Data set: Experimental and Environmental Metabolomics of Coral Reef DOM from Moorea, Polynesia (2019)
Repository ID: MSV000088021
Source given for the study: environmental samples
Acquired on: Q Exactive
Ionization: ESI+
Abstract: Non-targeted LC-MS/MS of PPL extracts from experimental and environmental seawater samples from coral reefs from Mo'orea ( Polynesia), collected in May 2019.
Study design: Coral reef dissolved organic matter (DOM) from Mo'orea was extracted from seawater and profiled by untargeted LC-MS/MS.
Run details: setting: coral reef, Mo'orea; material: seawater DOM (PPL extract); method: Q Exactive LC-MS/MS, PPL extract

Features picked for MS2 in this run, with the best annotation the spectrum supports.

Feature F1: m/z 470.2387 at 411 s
417.191(100) C23H29O7+ (loss of 2 H2O + NH3), 435.210(86), 357.171(75) C21H25O5+, 403.180(71), 389.199(70), 435.162(66), 375.145(63) C20H23O7+ (loss of C3H13NO2), 385.165(61) C22H25O6+ (loss of CH11NO3), 109.065(56) C7H9O+, 371.187(54), 389.160(53) C21H25O7+ (loss of C2H11NO2), 343.155(50) C20H23O5+, 375.182(48), 119.086(47) C9H11+
-> Ion C23H36NO9+, likely [M+NH4]+ of C23H32O9; structure open. Estimated probability 0.91.

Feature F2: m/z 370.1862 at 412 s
335.149(100) C18H23O6+ (loss of H2O + NH3), 353.159(72) C18H25O7+ (loss of NH3), 335.186(63), 307.154(63) C17H23O5+ (loss of CH5NO2), 317.175(55), 289.144(46) C17H21O4+ (loss of CH7NO3), 321.134(41) C17H21O6+ (loss of CH7NO), 275.128(40) C16H19O4+ (loss of C2H9NO3), 317.138(40) C18H21O5+ (loss of 2 H2O + NH3), 353.197(31), 289.180(30), 293.139(29) C16H21O5+ (loss of C2H7NO2), 229.123(28) C15H17O2+, 303.123(27) C17H19O5+ (loss of CH9NO2)
-> The ion is C18H28NO7+. Estimated probability 1.00.

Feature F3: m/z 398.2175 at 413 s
363.181(100) C20H27O6+ (loss of H2O + NH3), 363.143(70), 345.170(68) C20H25O5+ (loss of 2 H2O + NH3), 317.175(60) C19H25O4+ (loss of CH7NO3), 381.153(56), 381.192(53) C20H29O7+ (loss of NH3), 303.159(45) C18H23O4+ (loss of C2H9NO3), 317.138(43) C18H21O5+ (loss of C2H11NO2), 335.149(42) C18H23O6+ (loss of C2H9NO), 303.123(42) C17H19O5+ (loss of C3H13NO2), 299.164(37) C19H23O3+ (loss of CH9NO4), 349.128(36), 285.149(35) C18H21O3+, 331.154(33) C19H23O5+ (loss of CH9NO2)
-> Ion C20H32NO7+, likely [M+NH4]+ of C20H28O7; structure open. Estimated probability 0.99.

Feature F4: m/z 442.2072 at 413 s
407.170(100) C21H27O8+ (loss of H2O + NH3), 347.149(68) C19H23O6+ (loss of C2H9NO3), 393.153(62), 389.197(61), 361.165(58) C20H25O6+ (loss of CH7NO3), 329.139(55) C19H21O5+, 375.144(53) C20H23O7+ (loss of CH9NO2), 389.159(53) C21H25O7+ (loss of 2 H2O + NH3), 425.179(53), 407.209(53), 379.176(52) C20H27O7+ (loss of CH5NO2), 343.191(39), 287.128(37), 301.144(36) C18H21O4+
-> Ion C21H32NO9+, likely [M+NH4]+ of C21H28O9; structure open. Estimated probability 0.91.

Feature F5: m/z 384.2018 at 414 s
349.164(100) C19H25O6+ (loss of H2O + NH3), 367.175(70) C19H27O7+ (loss of NH3), 331.153(55) C19H23O5+ (loss of 2 H2O + NH3), 303.159(55) C18H23O4+ (loss of CH7NO3), 321.169(51) C18H25O5+ (loss of CH5NO2), 331.190(43), 349.201(43), 335.148(41) C18H23O6+ (loss of CH7NO), 289.143(39) C17H21O4+ (loss of C2H9NO3), 317.138(32) C18H21O5+ (loss of CH9NO2), 271.133(30) C17H19O3+, 243.138(29) C16H19O2+, 285.148(28) C18H21O3+ (loss of CH9NO4), 307.154(26) C17H23O5+ (loss of C2H7NO2)
-> Ion C19H30NO7+, likely [M+NH4]+ of C19H26O7; structure open. Estimated probability 0.98.

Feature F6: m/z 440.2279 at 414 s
405.191(100) C22H29O7+ (loss of H2O + NH3), 387.181(61) C22H27O6+ (loss of 2 H2O + NH3), 359.186(60) C21H27O5+ (loss of CH7NO3), 327.160(43) C20H23O4+, 423.212(41), 345.170(40) C20H25O5+ (loss of C2H9NO3), 341.175(39) C21H25O4+ (loss of CH9NO4), 405.153(37), 377.159(33) C20H25O7+ (loss of C2H9NO), 423.162(32), 377.197(32) C21H29O6+ (loss of CH5NO2), 373.167(31), 391.176(31) C21H27O7+ (loss of CH7NO), 359.148(29) C20H23O6+ (loss of C2H11NO2)
-> Ion C22H34NO8+, likely [M+NH4]+ of C22H30O8; structure open. Estimated probability 0.98.

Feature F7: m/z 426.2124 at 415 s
391.176(100) C21H27O7+ (loss of H2O + NH3), 409.187(58) C21H29O8+ (loss of NH3), 345.170(52) C20H25O5+ (loss of CH7NO3), 373.164(50) C21H25O6+ (loss of 2 H2O + NH3), 377.160(40) C20H25O7+ (loss of CH7NO), 331.154(39) C19H23O5+ (loss of C2H9NO3), 363.181(38) C20H27O6+ (loss of CH5NO2), 313.144(36) C19H21O4+, 285.149(33) C18H21O3+, 373.203(32), 327.159(30) C20H23O4+ (loss of CH9NO4), 359.150(29) C20H23O6+ (loss of CH9NO2), 299.165(25) C19H23O3+, 349.165(23) C19H25O6+ (loss of C2H7NO2)
-> Ion C21H32NO8+, likely [M+NH4]+ of C21H28O8; structure open. Estimated probability 0.98.

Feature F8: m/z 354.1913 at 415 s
319.155(100) C18H23O5+ (loss of H2O + NH3), 337.165(86) C18H25O6+ (loss of NH3), 291.160(47) C17H23O4+ (loss of CH5NO2), 273.149(46) C17H21O3+ (loss of CH7NO3), 301.144(42) C18H21O4+ (loss of 2 H2O + NH3), 319.191(42), 245.154(29) C16H21O2+, 301.180(26), 145.086(26) C7H13O3+, 259.133(22) C16H19O3+ (loss of C2H9NO3), 290.103(20), 231.138(20) C15H19O2+, 305.139(19) C17H21O5+ (loss of CH7NO), 217.123(18) C14H17O2+
-> Ion C18H28NO6+, likely [M+NH4]+ of C18H24O6; structure open. Estimated probability 0.96.

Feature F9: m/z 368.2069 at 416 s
333.170(100) C19H25O5+ (loss of H2O + NH3), 351.181(77) C19H27O6+ (loss of NH3), 112.112(54), 315.159(48) C19H23O4+ (loss of 2 H2O + NH3), 287.164(47) C18H23O3+ (loss of CH7NO3), 305.175(40) C18H25O4+ (loss of CH5NO2), 351.143(37), 333.133(31), 273.149(28) C17H21O3+ (loss of C2H9NO3), 269.154(25) C18H21O2+ (loss of CH9NO4), 305.139(22) C17H21O5+ (loss of C2H9NO), 315.196(20), 333.206(19), 259.169(18) C17H23O2+
-> The ion is C19H30NO6+. Estimated probability 1.00.

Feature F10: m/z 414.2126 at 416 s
379.176(100) C20H27O7+ (loss of H2O + NH3), 361.165(57) C20H25O6+ (loss of 2 H2O + NH3), 333.170(55) C19H25O5+ (loss of CH7NO3), 319.154(51) C18H23O5+ (loss of C2H9NO3), 347.150(50) C19H23O6+ (loss of CH9NO2), 301.144(49) C18H21O4+, 365.160(45) C19H25O7+ (loss of CH7NO), 351.181(40) C19H27O6+ (loss of CH5NO2), 397.187(39) C20H29O8+ (loss of NH3), 315.159(36) C19H23O4+ (loss of CH9NO4), 273.149(31) C17H21O3+, 329.139(29) C19H21O5+ (loss of CH11NO3), 259.133(26), 305.139(26) C17H21O5+
-> Ion C20H32NO8+, likely [M+NH4]+ of C20H28O8; structure open. Estimated probability 0.97.

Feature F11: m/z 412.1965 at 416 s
377.159(100) C20H25O7+ (loss of H2O + NH3), 395.170(66) C20H27O8+ (loss of NH3), 331.154(61) C19H23O5+ (loss of CH7NO3), 317.139(50) C18H21O5+ (loss of C2H9NO3), 377.198(50), 359.186(48), 349.165(47) C19H25O6+ (loss of CH5NO2), 363.144(44) C19H23O7+ (loss of CH7NO), 359.149(42) C20H23O6+ (loss of 2 H2O + NH3), 345.133(36) C19H21O6+ (loss of CH9NO2), 331.191(32), 299.128(32) C18H19O4+, 271.133(32) C17H19O3+, 299.165(29) C19H23O3+
-> Ion C20H30NO8+, likely [M+NH4]+ of C20H26O8; structure open. Estimated probability 0.96.

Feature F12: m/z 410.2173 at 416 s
375.181(100) C21H27O6+ (loss of H2O + NH3), 393.192(67) C21H29O7+ (loss of NH3), 357.170(63) C21H25O5+ (loss of 2 H2O + NH3), 329.175(62) C20H25O4+ (loss of CH7NO3), 375.143(56), 393.153(50), 347.186(45) C20H27O5+ (loss of CH5NO2), 311.165(37) C20H23O3+ (loss of CH9NO4), 315.159(33) C19H23O4+ (loss of C2H9NO3), 347.149(32) C19H23O6+ (loss of C2H9NO), 315.123(31) C18H19O5+ (loss of C3H13NO2), 301.144(30) C18H21O4+, 343.154(30) C20H23O5+ (loss of CH9NO2), 297.148(30) C19H21O3+
-> Ion C21H32NO7+, likely [M+NH4]+ of C21H28O7; structure open. Estimated probability 0.98.

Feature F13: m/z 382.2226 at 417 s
347.186(100) C20H27O5+ (loss of H2O + NH3), 365.159(89), 347.149(83), 329.175(68) C20H25O4+ (loss of 2 H2O + NH3), 365.197(58) C20H29O6+ (loss of NH3), 319.154(52) C18H23O5+ (loss of C2H9NO), 301.180(44) C19H25O3+ (loss of CH7NO3), 301.144(39) C18H21O4+ (loss of C2H11NO2), 329.138(30), 287.128(30) C17H19O4+ (loss of C3H13NO2), 315.160(30) C19H23O4+ (loss of CH9NO2), 287.164(29) C18H23O3+ (loss of C2H9NO3), 283.169(27) C19H23O2+ (loss of CH9NO4), 333.134(27)
-> Ion C20H32NO6+, likely [M+NH4]+ of C20H28O6; structure open. Estimated probability 0.97.

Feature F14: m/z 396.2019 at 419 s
361.166(100) C20H25O6+ (loss of H2O + NH3), 379.177(93) C20H27O7+ (loss of NH3), 315.160(53) C19H23O4+ (loss of CH7NO3), 333.171(53), 343.155(41) C20H23O5+ (loss of 2 H2O + NH3), 301.145(36), 319.156(34), 361.203(29), 343.192(28), 329.140(28) C19H21O5+ (loss of CH9NO2), 297.150(27), 347.151(25), 287.165(23) C18H23O3+, 283.134(22)
-> Ion C20H30NO7+, likely [M+NH4]+ of C20H26O7; structure open. Estimated probability 0.96.

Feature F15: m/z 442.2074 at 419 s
407.170(100) C21H27O8+ (loss of H2O + NH3), 347.149(77) C19H23O6+ (loss of C2H9NO3), 389.197(72), 407.208(72), 393.153(67), 361.165(63) C20H25O6+ (loss of CH7NO3), 375.144(60) C20H23O7+ (loss of CH9NO2), 389.158(58), 425.177(57), 379.175(54) C20H27O7+ (loss of CH5NO2), 329.138(53) C19H21O5+, 117.091(51) C6H13O2+, 361.202(50), 329.175(45) C20H25O4+
-> Ion C21H32NO9+, likely [M+NH4]+ of C21H28O9; structure open. Estimated probability 0.96.

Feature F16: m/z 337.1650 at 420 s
319.154(100) C18H23O5+ (loss of H2O), 337.165(82) C18H25O6+ (precursor), 273.149(77) C17H21O3+ (loss of CH2O2 + H2O), 319.191(73), 259.133(70) C16H19O3+ (loss of C2H6O3), 291.160(63) C17H23O4+ (loss of CH2O2), 301.144(58) C18H21O4+ (loss of 2 H2O), 107.086(55) C8H11+, 119.086(53) C9H11+, 171.117(53) C13H15+, 145.101(53) C11H13+, 231.138(52) C15H19O2+, 109.065(48) C7H9O+, 245.154(48) C16H21O2+ (loss of C2H4O4)
-> Ion C18H25O6+, likely [M+H]+ of C18H24O6; structure open. Estimated probability 0.97.

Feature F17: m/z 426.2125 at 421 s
391.175(100) C21H27O7+ (loss of H2O + NH3), 409.188(56), 345.170(52) C20H25O5+ (loss of CH7NO3), 373.164(52) C21H25O6+ (loss of 2 H2O + NH3), 331.154(43) C19H23O5+ (loss of C2H9NO3), 377.161(40) C20H25O7+ (loss of CH7NO), 363.181(40) C20H27O6+ (loss of CH5NO2), 359.149(38) C20H23O6+ (loss of CH9NO2), 313.144(36) C19H21O4+, 285.149(31) C18H21O3+, 373.202(30), 391.214(26), 327.159(26) C20H23O4+ (loss of CH9NO4), 299.164(25) C19H23O3+
-> Ion C21H32NO8+, likely [M+NH4]+ of C21H28O8; structure open. Estimated probability 0.98.

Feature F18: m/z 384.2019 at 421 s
349.165(100) C19H25O6+ (loss of H2O + NH3), 367.176(66) C19H27O7+ (loss of NH3), 303.159(54) C18H23O4+ (loss of CH7NO3), 331.154(50) C19H23O5+ (loss of 2 H2O + NH3), 321.170(49) C18H25O5+ (loss of CH5NO2), 335.149(47) C18H23O6+ (loss of CH7NO), 289.144(44) C17H21O4+ (loss of C2H9NO3), 349.202(43), 331.191(41), 317.139(35) C18H21O5+ (loss of CH9NO2), 271.133(32) C17H19O3+, 243.138(30) C16H19O2+, 285.149(30) C18H21O3+ (loss of CH9NO4), 307.154(29) C17H23O5+ (loss of C2H7NO2)
-> Ion C19H30NO7+, likely [M+NH4]+ of C19H26O7; structure open. Estimated probability 0.97.

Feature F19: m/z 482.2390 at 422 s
447.203(100) C24H31O8+ (loss of H2O + NH3), 401.198(76), 429.187(75), 465.223(55), 95.049(53) C6H7O+, 369.170(52) C22H25O5+, 387.184(48), 107.086(46) C8H11+, 383.186(46) C23H27O5+ (loss of CH9NO4), 109.065(45) C7H9O+, 415.179(44), 119.086(43) C9H11+, 133.101(43) C10H13+, 95.086(42) C7H11+
-> The ion is C24H36NO9+. Estimated probability 0.99.

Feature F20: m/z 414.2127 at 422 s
183.102(100) C10H15O3+, 165.091(70) C10H13O2+, 143.070(47) C7H11O3+, 379.176(46) C20H27O7+ (loss of H2O + NH3), 125.060(44) C7H9O2+, 83.049(42) C5H7O+, 95.049(40) C6H7O+, 201.112(37) C10H17O4+, 95.086(37) C7H11+, 109.065(33) C7H9O+, 214.144(32) C11H20NO3+, 361.165(27) C20H25O6+ (loss of 2 H2O + NH3), 301.144(27) C18H21O4+, 123.081(27) C8H11O+
-> The ion is C20H32NO8+. Estimated probability 1.00.

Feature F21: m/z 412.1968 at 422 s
377.161(100) C20H25O7+ (loss of H2O + NH3), 395.171(67) C20H27O8+ (loss of NH3), 359.187(54), 377.199(52), 331.155(50) C19H23O5+ (loss of CH7NO3), 363.145(46) C19H23O7+ (loss of CH7NO), 359.149(43) C20H23O6+ (loss of 2 H2O + NH3), 349.166(43) C19H25O6+ (loss of CH5NO2), 317.140(43) C18H21O5+ (loss of C2H9NO3), 299.129(40) C18H19O4+, 331.192(37), 345.134(37) C19H21O6+ (loss of CH9NO2), 313.181(32), 271.134(32)
-> Ion C20H30NO8+, likely [M+NH4]+ of C20H26O8; structure open. Estimated probability 1.00.

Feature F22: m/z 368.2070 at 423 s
333.171(100) C19H25O5+ (loss of H2O + NH3), 351.182(84) C19H27O6+ (loss of NH3), 315.160(55) C19H23O4+ (loss of 2 H2O + NH3), 287.165(51) C18H23O3+ (loss of CH7NO3), 305.176(48) C18H25O4+ (loss of CH5NO2), 351.144(35), 333.134(27), 273.150(23) C17H21O3+ (loss of C2H9NO3), 305.139(22) C17H21O5+ (loss of C2H9NO), 269.155(21) C18H21O2+ (loss of CH9NO4), 368.210(20) C19H30NO6+ (precursor), 259.170(20) C17H23O2+, 245.154(19) C16H21O2+, 101.060(18) C5H9O2+
-> Ion C19H30NO6+, likely [M+NH4]+ of C19H26O6; structure open. Estimated probability 0.99.

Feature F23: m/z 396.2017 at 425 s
361.165(100) C20H25O6+ (loss of H2O + NH3), 379.176(81) C20H27O7+ (loss of NH3), 315.159(44) C19H23O4+ (loss of CH7NO3), 333.170(43) C19H25O5+ (loss of CH5NO2), 343.154(42) C20H23O5+ (loss of 2 H2O + NH3), 361.202(36), 344.977(33), 343.191(33), 347.149(29) C19H23O6+ (loss of CH7NO), 301.144(28) C18H21O4+ (loss of C2H9NO3), 255.138(25) C17H19O2+, 283.133(24) C18H19O3+, 329.139(24) C19H21O5+ (loss of CH9NO2), 269.154(23) C18H21O2+
-> Ion C20H30NO7+, likely [M+NH4]+ of C20H26O7; structure open. Estimated probability 0.96.

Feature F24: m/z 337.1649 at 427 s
259.133(100) C16H19O3+ (loss of C2H6O3), 302.148(88), 320.158(84), 319.154(67) C18H23O5+ (loss of H2O), 337.165(60) C18H25O6+ (precursor), 273.149(39) C17H21O3+ (loss of CH2O2 + H2O), 301.144(36) C18H21O4+ (loss of 2 H2O), 301.180(35), 319.191(35), 231.138(34) C15H19O2+, 157.101(31) C12H13+, 213.128(30) C15H17O+, 145.101(30) C11H13+, 256.142(29)
-> Ion C18H25O6+, likely [M+H]+ of C18H24O6; structure open. Estimated probability 0.95.

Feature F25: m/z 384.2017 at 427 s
307.154(100) C17H23O5+ (loss of C2H7NO2), 349.165(77) C19H25O6+ (loss of H2O + NH3), 367.176(57) C19H27O7+ (loss of NH3), 331.154(42) C19H23O5+ (loss of 2 H2O + NH3), 303.159(40) C18H23O4+ (loss of CH7NO3), 321.170(39) C18H25O5+ (loss of CH5NO2), 289.144(32) C17H21O4+ (loss of C2H9NO3), 335.149(31) C18H23O6+ (loss of CH7NO), 349.202(31), 331.191(29), 317.139(24) C18H21O5+ (loss of CH9NO2), 243.138(23) C16H19O2+, 271.133(22) C17H19O3+, 285.149(21) C18H21O3+ (loss of CH9NO4)
-> Ion C19H30NO7+, likely [M+NH4]+ of C19H26O7; structure open. Estimated probability 0.96.

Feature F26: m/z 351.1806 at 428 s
333.170(100) C19H25O5+ (loss of H2O), 315.159(74) C19H23O4+ (loss of 2 H2O), 287.164(67) C18H23O3+ (loss of CH2O2 + H2O), 334.172(59), 273.149(58) C17H21O3+ (loss of C2H6O3), 351.180(58) C19H27O6+ (precursor), 259.134(53) C16H19O3+ (loss of C3H8O3), 107.086(53) C8H11+, 171.117(52) C13H15+, 119.086(50) C9H11+, 133.101(49) C10H13+, 145.101(48) C11H13+, 159.117(48) C12H15+, 157.101(47) C12H13+
-> The ion is C19H27O6+. Estimated probability 1.00.

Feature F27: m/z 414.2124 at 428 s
379.176(100) C20H27O7+ (loss of H2O + NH3), 365.160(68) C19H25O7+ (loss of CH7NO), 361.165(66) C20H25O6+ (loss of 2 H2O + NH3), 333.170(65) C19H25O5+ (loss of CH7NO3), 319.154(61) C18H23O5+ (loss of C2H9NO3), 347.149(59) C19H23O6+ (loss of CH9NO2), 301.144(54) C18H21O4+, 397.189(46), 315.159(38) C19H23O4+ (loss of CH9NO4), 273.149(37) C17H21O3+, 351.181(36) C19H27O6+ (loss of CH5NO2), 259.133(32), 329.138(31) C19H21O5+ (loss of CH11NO3), 287.128(31) C17H19O4+
-> Ion C20H32NO8+, likely [M+NH4]+ of C20H28O8; structure open. Estimated probability 0.98.

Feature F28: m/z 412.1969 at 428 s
377.160(100) C20H25O7+ (loss of H2O + NH3), 377.199(67), 395.171(61) C20H27O8+ (loss of NH3), 363.145(55) C19H23O7+ (loss of CH7NO), 359.187(53), 303.124(50) C17H19O5+, 349.166(48) C19H25O6+ (loss of CH5NO2), 331.155(48) C19H23O5+ (loss of CH7NO3), 317.140(47) C18H21O5+ (loss of C2H9NO3), 345.134(39) C19H21O6+ (loss of CH9NO2), 359.149(37) C20H23O6+ (loss of 2 H2O + NH3), 331.192(36), 271.134(34), 299.129(33) C18H19O4+
-> Ion C20H30NO8+, likely [M+NH4]+ of C20H26O8; structure open. Estimated probability 0.99.

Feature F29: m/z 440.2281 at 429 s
405.193(100) C22H29O7+ (loss of H2O + NH3), 387.181(62) C22H27O6+ (loss of 2 H2O + NH3), 359.187(56), 423.209(52), 345.171(49) C20H25O5+ (loss of C2H9NO3), 327.161(44) C20H23O4+, 373.167(41), 377.198(40), 391.180(39), 341.176(35), 299.166(33), 405.153(31), 387.220(29), 285.150(29)
-> Ion C22H34NO8+, likely [M+NH4]+ of C22H30O8; structure open. Estimated probability 0.97.

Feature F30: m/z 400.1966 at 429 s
89.060(100) C4H9O2+, 365.159(73) C19H25O7+ (loss of H2O + NH3), 305.138(49) C17H21O5+ (loss of C2H9NO3), 351.143(47) C18H23O7+ (loss of CH7NO), 302.284(46), 347.185(45), 333.133(43) C18H21O6+ (loss of CH9NO2), 319.154(40) C18H23O5+ (loss of CH7NO3), 365.196(39), 383.168(39), 337.164(35) C18H25O6+ (loss of CH5NO2), 287.128(30) C17H19O4+, 259.133(30) C16H19O3+, 273.112(29) C16H17O4+
-> Ion C19H30NO8+, likely [M+NH4]+ of C19H26O8; structure open. Estimated probability 0.93.

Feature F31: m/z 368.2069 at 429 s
287.164(100) C18H23O3+ (loss of CH7NO3), 333.170(93) C19H25O5+ (loss of H2O + NH3), 101.060(39) C5H9O2+, 351.181(34) C19H27O6+ (loss of NH3), 315.159(23) C19H23O4+ (loss of 2 H2O + NH3), 368.208(22) C19H30NO6+ (precursor), 305.175(18) C18H25O4+ (loss of CH5NO2), 351.143(12), 262.108(12), 259.169(11) C17H23O2+, 333.205(10), 269.154(10) C18H21O2+ (loss of CH9NO4), 333.133(10), 273.149(9) C17H21O3+ (loss of C2H9NO3)
-> Ion C19H30NO6+, likely [M+NH4]+ of C19H26O6; structure open. Estimated probability 0.96.

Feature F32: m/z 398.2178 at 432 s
363.181(100) C20H27O6+ (loss of H2O + NH3), 345.170(63) C20H25O5+ (loss of 2 H2O + NH3), 317.175(52) C19H25O4+ (loss of CH7NO3), 381.192(50) C20H29O7+ (loss of NH3), 363.143(43), 381.153(39), 299.165(36) C19H23O3+ (loss of CH9NO4), 331.155(33) C19H23O5+ (loss of CH9NO2), 303.160(31) C18H23O4+ (loss of C2H9NO3), 335.186(31) C19H27O5+ (loss of CH5NO2), 349.166(30) C19H25O6+ (loss of CH7NO), 285.149(29) C18H21O3+, 335.149(27) C18H23O6+ (loss of C2H9NO), 303.123(27) C17H19O5+ (loss of C3H13NO2)
-> Ion C20H32NO7+, likely [M+NH4]+ of C20H28O7; structure open. Estimated probability 0.98.

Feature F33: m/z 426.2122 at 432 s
391.175(100) C21H27O7+ (loss of H2O + NH3), 409.187(66) C21H29O8+ (loss of NH3), 345.170(59) C20H25O5+ (loss of CH7NO3), 377.160(58) C20H25O7+ (loss of CH7NO), 373.165(56) C21H25O6+ (loss of 2 H2O + NH3), 331.155(48) C19H23O5+ (loss of C2H9NO3), 359.149(48) C20H23O6+ (loss of CH9NO2), 363.181(43) C20H27O6+ (loss of CH5NO2), 313.144(41) C19H21O4+, 391.214(40), 373.202(38), 285.149(38) C18H21O3+, 327.159(29) C20H23O4+ (loss of CH9NO4), 303.159(27) C18H23O4+
-> Ion C21H32NO8+, likely [M+NH4]+ of C21H28O8; structure open. Estimated probability 0.98.
